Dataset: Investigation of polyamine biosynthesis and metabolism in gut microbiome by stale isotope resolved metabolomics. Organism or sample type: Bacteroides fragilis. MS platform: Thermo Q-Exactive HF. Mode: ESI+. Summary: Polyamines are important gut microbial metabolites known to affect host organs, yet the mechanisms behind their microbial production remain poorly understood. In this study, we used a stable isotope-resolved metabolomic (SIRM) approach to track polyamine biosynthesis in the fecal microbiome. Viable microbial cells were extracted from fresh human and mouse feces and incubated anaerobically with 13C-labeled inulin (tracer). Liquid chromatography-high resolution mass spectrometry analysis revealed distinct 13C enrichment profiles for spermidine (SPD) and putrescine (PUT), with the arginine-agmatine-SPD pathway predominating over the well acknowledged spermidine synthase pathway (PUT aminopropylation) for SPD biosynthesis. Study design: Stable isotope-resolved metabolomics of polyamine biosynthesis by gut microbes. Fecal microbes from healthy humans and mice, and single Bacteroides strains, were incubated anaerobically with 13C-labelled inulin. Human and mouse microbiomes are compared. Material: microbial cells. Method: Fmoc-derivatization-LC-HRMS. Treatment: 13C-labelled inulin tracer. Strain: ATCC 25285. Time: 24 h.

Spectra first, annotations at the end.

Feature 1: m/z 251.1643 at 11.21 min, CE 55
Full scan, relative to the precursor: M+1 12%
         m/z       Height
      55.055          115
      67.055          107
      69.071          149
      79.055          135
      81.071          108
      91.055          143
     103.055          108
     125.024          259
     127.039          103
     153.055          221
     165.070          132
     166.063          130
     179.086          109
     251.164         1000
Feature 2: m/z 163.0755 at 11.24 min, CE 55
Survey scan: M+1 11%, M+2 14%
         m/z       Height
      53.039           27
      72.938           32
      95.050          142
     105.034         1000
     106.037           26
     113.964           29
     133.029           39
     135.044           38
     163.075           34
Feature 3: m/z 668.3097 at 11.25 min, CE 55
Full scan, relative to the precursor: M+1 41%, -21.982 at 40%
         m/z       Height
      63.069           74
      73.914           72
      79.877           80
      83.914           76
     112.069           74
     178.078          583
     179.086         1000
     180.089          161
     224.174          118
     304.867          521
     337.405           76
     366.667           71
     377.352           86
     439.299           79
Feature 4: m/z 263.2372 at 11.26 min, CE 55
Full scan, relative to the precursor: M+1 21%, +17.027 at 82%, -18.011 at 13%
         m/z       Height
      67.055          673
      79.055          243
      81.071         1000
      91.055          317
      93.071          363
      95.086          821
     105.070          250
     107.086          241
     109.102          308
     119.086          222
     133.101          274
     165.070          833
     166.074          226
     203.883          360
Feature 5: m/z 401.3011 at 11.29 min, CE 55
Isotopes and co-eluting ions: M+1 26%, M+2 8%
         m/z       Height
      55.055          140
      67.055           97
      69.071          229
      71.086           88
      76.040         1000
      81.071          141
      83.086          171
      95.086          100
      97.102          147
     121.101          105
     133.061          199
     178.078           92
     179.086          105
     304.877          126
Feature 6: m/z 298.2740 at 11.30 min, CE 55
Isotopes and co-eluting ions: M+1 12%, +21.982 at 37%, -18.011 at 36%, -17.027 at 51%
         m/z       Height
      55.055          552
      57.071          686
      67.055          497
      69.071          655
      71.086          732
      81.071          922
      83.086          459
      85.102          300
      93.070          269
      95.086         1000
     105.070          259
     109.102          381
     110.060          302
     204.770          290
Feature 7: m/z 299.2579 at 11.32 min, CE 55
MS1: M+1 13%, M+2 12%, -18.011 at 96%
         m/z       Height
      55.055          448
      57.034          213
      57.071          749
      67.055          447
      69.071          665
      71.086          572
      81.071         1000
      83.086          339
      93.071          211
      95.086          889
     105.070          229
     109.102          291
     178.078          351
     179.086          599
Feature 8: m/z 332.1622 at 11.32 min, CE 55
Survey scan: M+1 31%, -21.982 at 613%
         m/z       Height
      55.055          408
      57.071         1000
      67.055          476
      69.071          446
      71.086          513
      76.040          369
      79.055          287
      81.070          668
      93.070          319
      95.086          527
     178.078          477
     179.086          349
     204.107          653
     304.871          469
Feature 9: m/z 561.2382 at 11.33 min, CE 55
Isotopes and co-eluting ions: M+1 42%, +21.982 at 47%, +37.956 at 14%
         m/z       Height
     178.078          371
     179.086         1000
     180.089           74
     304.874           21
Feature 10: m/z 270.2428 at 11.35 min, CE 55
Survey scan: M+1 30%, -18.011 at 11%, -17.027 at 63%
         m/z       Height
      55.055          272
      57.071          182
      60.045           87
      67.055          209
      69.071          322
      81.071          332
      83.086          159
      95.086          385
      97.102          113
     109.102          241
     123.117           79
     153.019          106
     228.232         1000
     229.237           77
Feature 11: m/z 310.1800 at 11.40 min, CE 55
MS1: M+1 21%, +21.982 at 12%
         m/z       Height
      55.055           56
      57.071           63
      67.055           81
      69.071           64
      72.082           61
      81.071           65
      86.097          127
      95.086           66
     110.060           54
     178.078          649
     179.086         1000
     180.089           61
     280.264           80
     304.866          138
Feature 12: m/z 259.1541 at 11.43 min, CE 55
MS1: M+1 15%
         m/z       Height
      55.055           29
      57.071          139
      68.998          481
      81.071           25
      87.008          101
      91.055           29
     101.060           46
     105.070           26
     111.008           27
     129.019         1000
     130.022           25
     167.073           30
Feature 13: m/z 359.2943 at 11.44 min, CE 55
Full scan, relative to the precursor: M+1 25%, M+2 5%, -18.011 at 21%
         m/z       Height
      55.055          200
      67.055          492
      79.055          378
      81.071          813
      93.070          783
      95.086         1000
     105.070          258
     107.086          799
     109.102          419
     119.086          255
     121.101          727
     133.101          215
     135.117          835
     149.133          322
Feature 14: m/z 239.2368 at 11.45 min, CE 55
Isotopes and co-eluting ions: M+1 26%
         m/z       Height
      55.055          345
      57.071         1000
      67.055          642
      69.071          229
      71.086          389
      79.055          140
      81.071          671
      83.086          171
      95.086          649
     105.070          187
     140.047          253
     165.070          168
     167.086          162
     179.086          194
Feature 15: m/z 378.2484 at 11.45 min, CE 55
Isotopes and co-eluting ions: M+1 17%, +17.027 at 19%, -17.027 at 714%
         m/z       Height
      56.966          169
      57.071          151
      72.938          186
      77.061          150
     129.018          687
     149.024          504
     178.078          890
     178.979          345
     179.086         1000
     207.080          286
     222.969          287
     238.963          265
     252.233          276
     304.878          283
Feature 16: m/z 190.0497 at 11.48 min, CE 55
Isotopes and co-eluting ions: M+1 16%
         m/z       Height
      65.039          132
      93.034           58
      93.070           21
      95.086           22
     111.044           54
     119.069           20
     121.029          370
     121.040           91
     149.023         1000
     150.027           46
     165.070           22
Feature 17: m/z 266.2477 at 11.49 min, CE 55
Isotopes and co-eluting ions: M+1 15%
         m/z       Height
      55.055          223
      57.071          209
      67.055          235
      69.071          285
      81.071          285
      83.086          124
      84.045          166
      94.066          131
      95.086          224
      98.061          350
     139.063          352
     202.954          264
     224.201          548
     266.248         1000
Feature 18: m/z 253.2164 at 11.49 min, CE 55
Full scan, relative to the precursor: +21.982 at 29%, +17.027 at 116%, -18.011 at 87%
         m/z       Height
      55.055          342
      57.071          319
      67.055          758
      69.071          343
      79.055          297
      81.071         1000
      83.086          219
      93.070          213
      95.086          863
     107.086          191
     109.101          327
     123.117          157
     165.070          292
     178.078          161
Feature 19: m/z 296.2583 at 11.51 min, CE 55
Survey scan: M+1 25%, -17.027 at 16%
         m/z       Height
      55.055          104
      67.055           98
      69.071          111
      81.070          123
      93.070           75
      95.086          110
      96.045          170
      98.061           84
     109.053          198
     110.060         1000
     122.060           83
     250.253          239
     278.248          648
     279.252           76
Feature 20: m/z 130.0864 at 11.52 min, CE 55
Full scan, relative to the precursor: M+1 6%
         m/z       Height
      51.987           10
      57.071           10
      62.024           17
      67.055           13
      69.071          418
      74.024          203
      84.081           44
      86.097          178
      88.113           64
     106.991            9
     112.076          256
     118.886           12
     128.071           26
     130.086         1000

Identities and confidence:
1 (251.1643): Likely formula C15H22O3 ([M+H]+, ion C15H23O3+). Likely class: Pyrans. (p = 0.98).
Peaks: m/z 251.164 precursor; m/z 166.063 C9H10O3+•; m/z 153.055 C8H9O3+; m/z 127.039 C6H7O3+; m/z 125.024 C6H5O3+; m/z 103.055 C8H7+; m/z 91.055 C7H7+; m/z 81.071 C6H9+; m/z 79.055 C6H7+; m/z 69.071 C5H9+; m/z 67.055 C5H7+; m/z 55.055 C4H7+
2 (163.0755): Ion formula C10H11O2+; adduct and structure open.
Peaks: m/z 163.075 precursor; m/z 105.034 C7H5O+; m/z 95.050 C6H7O+
3 (668.3097): No annotation.
4 (263.2372): Ion formula C18H31O+; adduct and structure open.
Peaks: m/z 133.101 C10H13+; m/z 119.086 C9H11+; m/z 109.102 C8H13+; m/z 107.086 C8H11+; m/z 105.070 C8H9+; m/z 95.086 C7H11+; m/z 93.071 C7H9+; m/z 91.055 C7H7+; m/z 81.071 C6H9+; m/z 79.055 C6H7+; m/z 67.055 C5H7+
5 (401.3011): Likely formula C21H40N2O5 ([M+H]+, ion C21H41N2O5+).
Peaks: m/z 179.086 C14H11+; m/z 133.061 C4H9N2O3+; m/z 121.101 C9H13+; m/z 97.102 C7H13+; m/z 95.086 C7H11+; m/z 83.086 C6H11+; m/z 81.071 C6H9+; m/z 76.040 C2H6NO2+; m/z 71.086 C5H11+; m/z 69.071 C5H9+; m/z 67.055 C5H7+; m/z 55.055 C4H7+
6 (298.2740): Ion formula C18H36NO2+; adduct and structure open.
Peaks: m/z 110.060 C6H8NO+; m/z 109.102 C8H13+; m/z 105.070 C8H9+; m/z 95.086 C7H11+; m/z 93.070 C7H9+; m/z 85.102 C6H13+; m/z 83.086 C6H11+; m/z 81.071 C6H9+; m/z 71.086 C5H11+; m/z 69.071 C5H9+; m/z 67.055 C5H7+; m/z 57.071 C4H9+; m/z 55.055 C4H7+
7 (299.2579): Ion formula C18H35O3+; adduct and structure open. (p = 0.99).
Peaks: m/z 109.102 C8H13+; m/z 105.070 C8H9+; m/z 95.086 C7H11+; m/z 93.071 C7H9+; m/z 83.086 C6H11+; m/z 81.071 C6H9+; m/z 71.086 C5H11+; m/z 69.071 C5H9+; m/z 67.055 C5H7+; m/z 57.071 C4H9+; m/z 57.034 C3H5O+; m/z 55.055 C4H7+
8 (332.1622): Ion formula C20H23NNaO2+; adduct and structure open. This ion alone may not settle the call.
Peaks: m/z 179.086 C14H11+; m/z 178.078 C14H10+•; m/z 95.086 C7H11+; m/z 93.070 C7H9+; m/z 81.070 C6H9+; m/z 79.055 C6H7+; m/z 76.040 C2H6NO2+; m/z 71.086 C5H11+; m/z 69.071 C5H9+; m/z 67.055 C5H7+; m/z 57.071 C4H9+; m/z 55.055 C4H7+
9 (561.2382): Best formula C25H30F2N8O5 as [M+H]+; not identified further.
Peaks: m/z 178.078 C9H9FN3+
10 (270.2428): Ion formula C16H32NO2+; adduct and structure open. This ion alone may not settle the call.
Peaks: m/z 228.232 C14H30NO+; m/z 123.117 C9H15+; m/z 109.102 C8H13+; m/z 97.102 C7H13+; m/z 95.086 C7H11+; m/z 83.086 C6H11+; m/z 81.071 C6H9+; m/z 69.071 C5H9+; m/z 67.055 C5H7+; m/z 57.071 C4H9+; m/z 55.055 C4H7+
11 (310.1800): Ion formula C20H24NO2+; adduct and structure open.
Peaks: m/z 179.086 C14H11+; m/z 178.078 C14H10+•; m/z 110.060 C6H8NO+; m/z 95.086 C7H11+; m/z 86.097 C5H12N+; m/z 81.071 C6H9+; m/z 72.082 C4H10N+; m/z 69.071 C5H9+; m/z 67.055 C5H7+; m/z 57.071 C4H9+; m/z 55.055 C4H7+
12 (259.1541): Likely formula C13H22O5 ([M+H]+, ion C13H23O5+). (p = 0.96).
Possible structures for C13H22O5 [M+H]+ (probability): dibutyl 3-oxopentanedioate, CCCCOC(=O)CC(=O)CC(=O)OCCCC: 0.06; dibutyl 2-acetylpropanedioate, CCCCOC(=O)C(C(C)=O)C(=O)OCCCC: 0.05; ditert-butyl 3-oxopentanedioate, CC(C)(C)OC(=O)CC(=O)CC(=O)OC(C)(C)C: 0.03; other: 0.86
Peaks: m/z 129.019 C5H5O4+; m/z 101.060 C5H9O2+; m/z 87.008 C3H3O3+; m/z 68.998 C3HO2+; m/z 57.071 C4H9+
13 (359.2943): Ion formula C24H39O2+; adduct and structure open. (p = 1.00).
Peaks: m/z 149.133 C11H17+; m/z 135.117 C10H15+; m/z 133.101 C10H13+; m/z 121.101 C9H13+; m/z 119.086 C9H11+; m/z 109.102 C8H13+; m/z 107.086 C8H11+; m/z 105.070 C8H9+; m/z 95.086 C7H11+; m/z 93.070 C7H9+; m/z 81.071 C6H9+; m/z 79.055 C6H7+; m/z 67.055 C5H7+; m/z 55.055 C4H7+
14 (239.2368): Ion formula C16H31O+; adduct and structure open. (p = 1.00).
Peaks: m/z 95.086 C7H11+; m/z 83.086 C6H11+; m/z 81.071 C6H9+; m/z 79.055 C6H7+; m/z 71.086 C5H11+; m/z 69.071 C5H9+; m/z 67.055 C5H7+; m/z 57.071 C4H9+; m/z 55.055 C4H7+
15 (378.2484): Ion formula C18H36NO7+; adduct and structure open. This ion alone may not settle the call. (p = 0.98).
Peaks: m/z 252.233 C16H30NO+; m/z 179.086 C14H11+; m/z 178.078 C14H10+•; m/z 149.024 C8H5O3+; m/z 129.018 C5H5O4+; m/z 77.061 C3H9O2+; m/z 57.071 C4H9+
16 (190.0497): Ion formula C10H8NO3+; adduct and structure open. (p = 0.99).
Peaks: m/z 149.023 C8H5O3+; m/z 121.029 C7H5O2+; m/z 93.034 C6H5O+; m/z 65.039 C5H5+
17 (266.2477): Ion formula C17H32NO+; adduct and structure open. (p = 0.94).
Peaks: m/z 266.248 precursor; m/z 224.201 C14H26NO+; m/z 98.061 C5H8NO+; m/z 95.086 C7H11+; m/z 94.066 C6H8N+; m/z 84.045 C4H6NO+; m/z 83.086 C6H11+; m/z 81.071 C6H9+; m/z 69.071 C5H9+; m/z 67.055 C5H7+; m/z 57.071 C4H9+; m/z 55.055 C4H7+
18 (253.2164): Ion formula C16H29O2+; adduct and structure open.
Peaks: m/z 123.117 C9H15+; m/z 109.101 C8H13+; m/z 107.086 C8H11+; m/z 95.086 C7H11+; m/z 93.070 C7H9+; m/z 83.086 C6H11+; m/z 81.071 C6H9+; m/z 79.055 C6H7+; m/z 69.071 C5H9+; m/z 67.055 C5H7+; m/z 57.071 C4H9+; m/z 55.055 C4H7+
19 (296.2583): Ion formula C18H34NO2+; adduct and structure open.
Peaks: m/z 122.060 C7H8NO+; m/z 110.060 C6H8NO+; m/z 109.053 C6H7NO+•; m/z 98.061 C5H8NO+; m/z 96.045 C5H6NO+; m/z 95.086 C7H11+; m/z 93.070 C7H9+; m/z 81.070 C6H9+; m/z 69.071 C5H9+; m/z 67.055 C5H7+; m/z 55.055 C4H7+
20 (130.0864): Ion formula C6H12NO2+; adduct and structure open. (p = 1.00).
Peaks: m/z 130.086 precursor; m/z 112.076 C6H10NO+; m/z 86.097 C5H12N+; m/z 84.081 C5H10N+; m/z 74.024 C2H4NO2+; m/z 69.071 C5H9+; m/z 62.024 CH4NO2+
